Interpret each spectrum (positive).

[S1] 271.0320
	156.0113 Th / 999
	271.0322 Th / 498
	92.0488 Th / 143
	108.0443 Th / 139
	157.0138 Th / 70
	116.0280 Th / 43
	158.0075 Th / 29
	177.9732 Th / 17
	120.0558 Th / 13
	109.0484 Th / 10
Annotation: Putatively sulfamethizole (C9H10N4O2S2, [M+H]+): Cc1nnc(NS(=O)(=O)c2ccc(N)cc2)s1. tR 2.2 min.
Peak formulas, by exact mass: 92.0488 C6H6N+ (piece *c1ccc(N)cc1) | 108.0443 C6H6NO+ | 116.0280 C3H6N3S+ | 156.0113 C6H6NO2S+ (piece *S(=O)(=O)c1ccc(N)cc1) | 271.0322 precursor

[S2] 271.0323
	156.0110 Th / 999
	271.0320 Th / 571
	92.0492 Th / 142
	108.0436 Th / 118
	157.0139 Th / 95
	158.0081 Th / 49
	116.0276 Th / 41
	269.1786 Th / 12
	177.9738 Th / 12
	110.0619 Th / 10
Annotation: [M+H]+ of sulfamethizole (C9H10N4O2S2); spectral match. Cc1nnc(NS(=O)(=O)c2ccc(N)cc2)s1. tR 2.2 min.
Peak formulas, by exact mass: 92.0492 C6H6N+ (piece *c1ccc(N)cc1) | 108.0436 C6H6NO+ | 116.0276 C3H6N3S+ | 156.0110 C6H6NO2S+ (piece *S(=O)(=O)c1ccc(N)cc1) | 158.0081 C6H8NS2+ | 271.0320 precursor

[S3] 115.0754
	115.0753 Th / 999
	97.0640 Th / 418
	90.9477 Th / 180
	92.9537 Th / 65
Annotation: Likely formula C6H10O2 ([M+H]+, ion C6H11O2+). Estimated probability 0.95. tR 0.8 min.
Peak formulas, by exact mass: 97.0640 C6H9O+ (loss of H2O) | 115.0753 precursor
Possible structures for C6H10O2 [M+H]+ (probability): Gamma-Caprolactone, CCC1CCC(=O)O1, p=0.30 | not listed, p=0.70

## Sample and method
Species: Homo sapiens
Mass spectrometer: impact
Run details: extract: ethanol-water (9:1); time: day 18; material: feces; method: C18 reverse phase, ESI positive, Maxis Impact HD; clinical group: healthy
Study: Malawi Legume Study
Repository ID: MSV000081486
